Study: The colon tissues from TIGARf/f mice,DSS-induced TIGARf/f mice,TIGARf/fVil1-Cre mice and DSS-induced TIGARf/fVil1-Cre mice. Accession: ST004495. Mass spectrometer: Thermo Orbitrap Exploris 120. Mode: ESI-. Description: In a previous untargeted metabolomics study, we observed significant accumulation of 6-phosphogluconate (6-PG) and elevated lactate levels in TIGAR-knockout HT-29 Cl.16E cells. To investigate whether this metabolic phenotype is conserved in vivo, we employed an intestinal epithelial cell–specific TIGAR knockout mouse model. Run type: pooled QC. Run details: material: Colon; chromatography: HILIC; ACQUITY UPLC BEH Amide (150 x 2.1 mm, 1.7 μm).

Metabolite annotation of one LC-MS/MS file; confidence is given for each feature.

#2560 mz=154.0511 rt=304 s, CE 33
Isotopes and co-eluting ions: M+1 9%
'57.0346','58' C3H5O-
'64.9160','4'
'66.0352','4' C4H4N-
'69.0350','6' C4H5O-
'95.0380','7'
'97.9316','8'
'110.0612','100' C6H8NO-
'112.0409','11' C5H6NO2-
'154.0507','55' C7H8NO3- precursor
Call: Ion formula C7H8NO3-; adduct and structure open.

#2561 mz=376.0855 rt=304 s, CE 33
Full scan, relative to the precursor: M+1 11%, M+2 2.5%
'68.9957','49' CF3-
'112.9856','100' C2F3O2-
'201.0711','2'
'202.0788','26'
'203.0870','11'
'376.0848','8' C12H17F3NO9- precursor
Call: C12H17F3NO9-; most likely C10H17NO7 as [M+CF3COO]-. No structure assigned. This ion alone may not settle the call.

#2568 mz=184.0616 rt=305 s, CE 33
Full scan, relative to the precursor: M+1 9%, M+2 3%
'57.0347','25' C3H5O-
'98.8542','23'
'110.0613','62' C6H8NO-
'154.0510','100' C7H8NO3-
Call: C8H10NO4-; most likely C8H11NO4 as [M-H]-. No structure assigned.

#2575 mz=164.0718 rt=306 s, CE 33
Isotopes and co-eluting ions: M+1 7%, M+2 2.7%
'72.0089','17' C2H2NO2-
'91.0554','3' C7H7- (piece *Cc1ccccc1)
'147.0452','46' C9H7O2-
'164.0717','100' C9H10NO2- precursor
Call: C9H11NO2, seen as [M-H]-; assigned to Phenylalanine, NC(Cc1ccccc1)C(=O)O. Class: Carboxylic acids and derivatives.
Possible structures for C9H11NO2 [M-H]- (probability): Phenylalanine, NC(Cc1ccccc1)C(=O)O: 0.97 | other: 0.03

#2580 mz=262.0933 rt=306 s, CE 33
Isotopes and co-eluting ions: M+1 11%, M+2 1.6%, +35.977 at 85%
'57.0346','22' C3H5O-
'58.0297','15' C2H4NO-
'59.0139','32' C2H3O2-
'71.0142','2'
'81.0347','7' C5H5O-
'82.0299','25' C4H4NO-
'83.0138','2'
'89.0245','5' C3H5O3-
'92.0512','3'
'98.0254','2'
'98.0614','5' C5H8NO-
'100.0406','5' C4H6NO2-
'101.0248','6' C4H5O3-
'110.0612','68' C6H8NO-
'111.0455','5' C6H7O2-
'119.0355','8' C4H7O4-
'122.0612','3'
'124.0405','42' C6H6NO2-
'125.0244','8' C6H5O3-
'128.0716','6' C6H10NO2-
'136.1436','2'
'138.0566','3'
'140.0720','13' C7H10NO2-
'152.0719','26' C8H10NO2-
'154.0511','78' C7H8NO3-
'164.0719','5' C9H10NO2-
'166.0508','3'
'172.0650','2'
'180.0268','3'
'184.0611','10' C8H10NO4-
'201.0704','4'
'202.0788','75'
'203.0862','39'
'244.0826','100' C10H14NO6-
'262.0930','33' C10H16NO7- precursor
Call: Ion formula C10H16NO7-; adduct and structure open.

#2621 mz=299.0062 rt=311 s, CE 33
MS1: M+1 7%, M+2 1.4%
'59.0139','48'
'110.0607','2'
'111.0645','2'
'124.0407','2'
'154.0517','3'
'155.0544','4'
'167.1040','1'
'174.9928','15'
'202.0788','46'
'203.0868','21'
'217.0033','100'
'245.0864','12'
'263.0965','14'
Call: Not annotated.

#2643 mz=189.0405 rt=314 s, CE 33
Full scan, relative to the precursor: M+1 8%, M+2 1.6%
'58.0061','3'
'58.0342','3'
'68.9982','4'
'73.0295','6' C3H5O2-
'86.0009','8'
'98.0014','4'
'99.0089','28' C4H3O3-
'113.9957','10' C4H2O4-•
'129.0194','100' C5H5O4-
'147.0320','7'
'174.0172','27' C6H6O6-•
'174.0349','4'
'189.0407','88' C7H9O6- precursor
Call: Ion formula C7H9O6-; adduct and structure open.

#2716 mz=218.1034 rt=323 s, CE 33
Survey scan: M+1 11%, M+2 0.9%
'59.0139','30' C2H3O2-
'60.0173','13'
'71.0139','12' C3H3O2-
'71.0503','22' C4H7O-
'88.0404','100' C3H6NO2-
'99.0451','4' C5H7O2-
'114.9574','2'
'116.0720','3' C5H10NO2-
'146.0823','49' C6H12NO3-
'158.9473','2'
'174.9920','4'
'175.9957','7'
'201.0717','1'
'202.0788','23'
'203.0874','9'
'218.1035','93' C9H16NO5- precursor
Call: C9H17NO5, [M-H]-: pantothenic acid or an isomer (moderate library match). CC(C)(CO)C(O)C(=O)NCCC(=O)O. Belongs to Organic oxygen compounds / Organooxygen compounds.

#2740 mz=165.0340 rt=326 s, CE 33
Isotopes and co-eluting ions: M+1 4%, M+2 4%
'61.9883','5'
'67.9796','1'
'79.9574','33'
'80.9653','6' HO3S-
'106.9809','9' C2H3O3S-
'124.0073','3' C2H6NO3S-
'149.0095','3'
'165.0340','100' C4H9N2O3S- precursor
Call: Ion formula C4H9N2O3S-; adduct and structure open. Class: Organic sulfonic acids and derivatives.

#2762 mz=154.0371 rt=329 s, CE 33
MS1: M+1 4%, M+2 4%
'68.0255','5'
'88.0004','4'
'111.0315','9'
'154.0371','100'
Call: C4H4N5O2-; most likely C4H5N5O2 as [M-H]-. No structure assigned.
Possible structures for C4H5N5O2 [M-H]- (probability): 2,4-diamino-5-nitroso-1H-pyrimidin-6-one, Nc1nc(N)c(N=O)c(=O)[nH]1: 0.35 | other: 0.65

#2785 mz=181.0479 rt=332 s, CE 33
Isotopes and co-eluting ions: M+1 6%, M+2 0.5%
'66.0100','2'
'68.0255','4'
'69.0095','17' C2HN2O-
'93.0212','2'
'95.0362','4'
'96.0203','31' C3H2N3O-
'110.0473','8'
'111.0312','2'
'138.0423','100'
'139.0263','26' C4H3N4O2-
'164.0211','1'
'181.0479','36' C5H5N6O2- precursor
Call: C5H5N6O2-; most likely C5H6N6O2 as [M-H]-. No structure assigned.
Possible structures for C5H6N6O2 [M-H]- (probability): NC1=NC2(N=C(N)NC2=O)C(=O)N1 (in silico): 0.06 | 2,6-diamino-5-hydroxy-7H-purin-8-one, NC1=NC2=NC(=O)NC2(O)C(N)=N1: 0.04 | other: 0.90

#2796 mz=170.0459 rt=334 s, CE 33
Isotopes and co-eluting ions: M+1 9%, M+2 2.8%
'68.0507','19' C4H6N-
'81.0225','8'
'85.0044','33'
'88.0042','15' C2H2NO3-
'94.0302','10' C5H4NO-
'96.0456','100' C5H6NO-
'112.0405','7' C5H6NO2-
'126.0564','24' C6H8NO2-
'140.0354','8' C6H6NO3-
'170.0464','55' C7H8NO4- precursor
Call: Ion formula C7H8NO4-; adduct and structure open.

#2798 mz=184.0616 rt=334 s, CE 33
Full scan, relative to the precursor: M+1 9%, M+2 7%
'52.0194','16' C3H2N-
'54.0535','11'
'76.9465','11'
'92.0508','26' C6H6N-
'110.0613','35' C6H8NO-
'154.0509','100' C7H8NO3-
'184.0616','22' C8H10NO4- precursor
Call: Ion formula C8H10NO4-; adduct and structure open.

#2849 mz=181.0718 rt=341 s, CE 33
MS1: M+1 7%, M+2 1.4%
'55.0191','3' C3H3O-
'57.0347','1' C3H5O-
'59.0139','34' C2H3O2-
'65.0520','1'
'71.0139','32' C3H3O2-
'73.0297','6' C3H5O2-
'73.9332','1'
'83.0138','4' C4H3O2-
'85.0296','6' C4H5O2-
'89.0245','23' C3H5O3-
'97.0296','2' C5H5O2-
'101.0245','42' C4H5O3-
'113.0244','4' C5H5O3-
'115.0400','2' C5H7O3-
'119.0352','8' C4H7O4-
'131.0353','2' C5H7O4-
'149.0465','1'
'163.0616','10' C6H11O5-
'181.0719','100' C6H13O6- precursor
Call: Formula C6H14O6, ion [M-H]-. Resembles Mannitol (OCC(O)C(O)C(O)C(O)CO) but not peak for peak; possibly an isomer. Compound class: Organic oxygen compounds > Organooxygen compounds.

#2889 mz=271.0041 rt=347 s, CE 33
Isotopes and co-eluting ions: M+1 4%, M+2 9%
'79.9573','10'
'124.0074','100' C2H6NO3S-
'202.0788','3'
'203.0867','2'
'271.0039','22' C4H12N2NaO6S2- precursor
Call: Ion formula C4H12N2NaO6S2-; adduct and structure open. This ion alone may not settle the call.

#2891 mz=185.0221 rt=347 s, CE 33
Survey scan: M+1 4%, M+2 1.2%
'78.9590','75' O3P-
'110.9853','100' CH4O4P-
'122.9763','3'
'129.8943','3'
'152.9962','7' C3H6O5P-
'185.0220','90' C4H10O6P- precursor
Call: Ion formula C4H10O6P-; adduct and structure open. Class: Organic phosphoric acids and derivatives.

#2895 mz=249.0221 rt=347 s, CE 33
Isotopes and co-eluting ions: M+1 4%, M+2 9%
'79.9573','11'
'124.0073','100' C2H6NO3S-
'202.0788','7'
'203.0863','3'
'249.0218','1' C4H13N2O6S2- precursor
Call: Ion formula C4H13N2O6S2-; adduct and structure open.

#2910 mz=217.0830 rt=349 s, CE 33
'59.0138','100' C2H3O2-
'132.9819','2'
'174.9923','29'
'202.0788','12'
'203.0865','6'
Call: C8H13N2O5-; most likely C8H14N2O5 as [M-H]-. No structure assigned. Class: Carboxylic acids and derivatives.
Possible structures for C8H14N2O5 [M-H]- (probability): CC(=O)OCC(NC(=O)C(C)N)C(=O)O (in silico): 0.13 | other: 0.87
